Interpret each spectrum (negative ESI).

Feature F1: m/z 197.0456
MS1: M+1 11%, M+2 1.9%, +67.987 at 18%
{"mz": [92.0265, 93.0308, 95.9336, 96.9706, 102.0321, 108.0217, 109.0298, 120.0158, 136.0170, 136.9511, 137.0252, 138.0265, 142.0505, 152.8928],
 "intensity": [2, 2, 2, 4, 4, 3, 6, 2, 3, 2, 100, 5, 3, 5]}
The ion is C9H9O5-. tR 1.5 min. Energy setting: 15.
Peak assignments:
109.0298: C6H5O2- (C3H4O3 lost)
137.0252: C7H5O3- (C2H4O2 lost)

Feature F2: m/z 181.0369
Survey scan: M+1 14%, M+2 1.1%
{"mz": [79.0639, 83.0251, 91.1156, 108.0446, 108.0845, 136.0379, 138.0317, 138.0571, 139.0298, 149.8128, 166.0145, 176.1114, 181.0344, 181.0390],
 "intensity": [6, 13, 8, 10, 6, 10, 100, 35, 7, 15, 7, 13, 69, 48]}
C6H5N4O3-; most likely C6H6N4O3 as [M-H]-. No structure assigned. tR 1.7 min. Energy setting: 15.
Peak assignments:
83.0251: C3H3N2O- (C3H2N2O2 lost)
138.0317: C5H4N3O2- (HNCO lost)
181.0390: C6H5N4O3- (precursor)
Chance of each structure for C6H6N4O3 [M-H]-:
1-methyluric acid, Cn1c(=O)[nH]c2[nH]c(=O)[nH]c2c1=O (0.24)
3-methyluric acid, Cn1c(=O)[nH]c(=O)c2[nH]c(=O)[nH]c21 (0.10)
7-Methyluric acid, Cn1c(=O)[nH]c2[nH]c(=O)[nH]c(=O)c21 (0.06)
none of these (0.60)

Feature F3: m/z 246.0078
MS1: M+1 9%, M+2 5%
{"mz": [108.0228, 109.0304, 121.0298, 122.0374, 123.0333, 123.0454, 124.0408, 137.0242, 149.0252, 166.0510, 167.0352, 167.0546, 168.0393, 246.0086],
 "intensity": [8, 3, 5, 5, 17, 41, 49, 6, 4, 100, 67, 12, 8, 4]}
C8H8NO6S-; most likely C8H9NO6S as [M-H]-. No structure assigned. tR 1.9 min. Energy setting: 15.
Peak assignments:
121.0298: C7H5O2-
123.0454: C7H7O2-
124.0408: C6H6NO2-
137.0242: C7H5O3-
166.0510: C8H8NO3- (SO3 lost)
167.0352: C8H7O4- (HNO2S lost)
246.0086: C8H8NO6S- (precursor)

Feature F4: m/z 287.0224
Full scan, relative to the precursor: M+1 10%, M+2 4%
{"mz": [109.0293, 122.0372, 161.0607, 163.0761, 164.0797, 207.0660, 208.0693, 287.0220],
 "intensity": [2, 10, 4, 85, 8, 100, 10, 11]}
The ion is C11H11O7S-. tR 2.5 min. Energy setting: 15.
Peak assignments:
163.0761: C10H11O2-
207.0660: C11H11O4- (SO3 lost)
287.0220: C11H11O7S- (precursor)

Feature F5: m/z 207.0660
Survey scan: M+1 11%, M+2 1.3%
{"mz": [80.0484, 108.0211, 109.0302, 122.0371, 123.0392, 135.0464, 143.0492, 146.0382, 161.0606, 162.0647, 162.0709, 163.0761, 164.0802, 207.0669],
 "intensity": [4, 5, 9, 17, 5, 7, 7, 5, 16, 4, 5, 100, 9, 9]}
The ion is C11H11O4-. May be an in-source fragment. tR 2.5 min. Energy setting: 15.
Peak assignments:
109.0302: C6H5O2- (C5H6O2 lost)
135.0464: C8H7O2- (C3H4O2 lost)
143.0492: C10H7O- (CH2O2 + H2O lost)
161.0606: C10H9O2- (CH2O2 lost)
163.0761: C10H11O2- (CO2 lost)
207.0669: C11H11O4- (precursor)

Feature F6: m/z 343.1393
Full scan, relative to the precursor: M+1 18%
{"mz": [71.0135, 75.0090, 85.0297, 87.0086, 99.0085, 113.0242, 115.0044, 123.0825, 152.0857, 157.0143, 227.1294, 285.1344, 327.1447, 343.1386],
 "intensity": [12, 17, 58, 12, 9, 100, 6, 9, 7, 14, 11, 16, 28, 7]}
C16H23O8-; most likely C16H24O8 as [M-H]-. No structure assigned. tR 2.7 min. Energy setting: 15.
Peak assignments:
71.0135: C3H3O2-
75.0090: C2H3O3-
85.0297: C4H5O2-
87.0086: C3H3O3-
99.0085: C4H3O3-
113.0242: C5H5O3-
115.0044: C4H3O4-
123.0825: C8H11O-
157.0143: C6H5O5-
227.1294: C12H19O4-
285.1344: C14H21O6- (C2H2O2 lost)
343.1386: C16H23O8- (precursor)

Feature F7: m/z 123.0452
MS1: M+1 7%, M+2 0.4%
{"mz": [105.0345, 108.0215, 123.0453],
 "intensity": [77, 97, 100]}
The ion is C7H7O2-. tR 2.8 min. Energy setting: 15.
Peak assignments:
105.0345: C7H5O- (H2O lost)
123.0453: C7H7O2- (precursor)
Chance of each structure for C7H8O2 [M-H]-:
Methylhydroquinone, Cc1cc(O)ccc1O (0.07)
4-Methylcatechol, Cc1ccc(O)c(O)c1 (0.05)
4-Methoxyphenol, COc1ccc(O)cc1 (0.05)
none of these (0.83)

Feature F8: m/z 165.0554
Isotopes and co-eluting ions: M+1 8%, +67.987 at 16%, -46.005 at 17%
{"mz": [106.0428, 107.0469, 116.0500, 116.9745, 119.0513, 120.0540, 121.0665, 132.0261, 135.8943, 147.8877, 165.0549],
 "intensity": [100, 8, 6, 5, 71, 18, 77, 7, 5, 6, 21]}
The ion is C9H9O3-. tR 3.1 min. Energy setting: 15.
Peak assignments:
119.0513: C8H7O- (CH2O2 lost)
121.0665: C8H9O- (CO2 lost)
165.0549: C9H9O3- (precursor)

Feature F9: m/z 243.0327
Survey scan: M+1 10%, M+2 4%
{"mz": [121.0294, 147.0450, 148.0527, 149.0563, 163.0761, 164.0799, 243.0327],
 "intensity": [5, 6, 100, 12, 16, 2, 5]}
The ion is C10H11O5S-. tR 5.7 min. Energy setting: 15.
Peak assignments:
121.0294: C7H5O2-
147.0450: C9H7O2- (CH4O3S lost)
163.0761: C10H11O2- (SO3 lost)
243.0327: C10H11O5S- (precursor)

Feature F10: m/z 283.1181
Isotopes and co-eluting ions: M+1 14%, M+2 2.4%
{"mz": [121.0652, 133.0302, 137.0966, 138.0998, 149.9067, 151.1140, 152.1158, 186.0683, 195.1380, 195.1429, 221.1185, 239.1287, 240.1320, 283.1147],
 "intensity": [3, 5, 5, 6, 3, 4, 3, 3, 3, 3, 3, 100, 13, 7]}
C14H19O6-; most likely C14H20O6 as [M-H]-. No structure assigned. tR 5.9 min. Energy setting: 15.
Peak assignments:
133.0302: C8H5O2-
137.0966: C9H13O-
151.1140: C10H15O-
239.1287: C13H19O4- (CO2 lost)
Chance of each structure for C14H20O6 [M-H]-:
Cc1c(CCCC(C)O)oc(CCC(=O)O)c1C(=O)O (0.18)
CC1OC1C1(C(=O)O)CCCCC1(C(=O)O)C1OC1C (0.05)
none of these (0.77)

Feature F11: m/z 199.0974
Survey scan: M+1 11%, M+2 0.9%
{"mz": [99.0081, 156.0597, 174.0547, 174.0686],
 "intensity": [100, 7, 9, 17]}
The ion is C10H15O4-. tR 6.0 min. Energy setting: 15.
Peak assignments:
99.0081: C4H3O3-

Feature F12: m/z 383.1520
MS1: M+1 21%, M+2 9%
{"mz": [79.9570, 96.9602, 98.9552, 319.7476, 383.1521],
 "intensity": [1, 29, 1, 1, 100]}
C19H27O6S-; most likely C19H28O6S as [M-H]-. No structure assigned. tR 6.1 min. Energy setting: 15.
Peak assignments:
96.9602: HO4S-
383.1521: C19H27O6S- (precursor)
Chance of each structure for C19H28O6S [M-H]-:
3beta-sulfooxy-16alpha-hydroxy-androst-5-en-17-one, CC12CCC3C(CC=C4CC(OS(=O)(=O)O)CCC43C)C1CC(O)C2=O (0.19)
CC12CCC3C(C(O)C=C4CC(OS(=O)(=O)O)CCC43C)C1CCC2=O (0.06)
11-ketoetiocholanolone sulfate, CC12CC(=O)C3C(CCC4CC(OS(=O)(=O)O)CCC43C)C1CCC2=O (0.05)
19-hydroxy-17-oxoandrost-5-en-3-yl sulfuric acid, CC12CCC3C(CC=C4CC(OS(=O)(=O)O)CCC43CO)C1CCC2=O (0.04)
CC12CCC3C(CC=C4CC(O)(OS(=O)(=O)O)CCC43C)C1CCC2=O (0.04)
none of these (0.62)

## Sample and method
Mass spectrometer: Waters SYNAPT G2-S
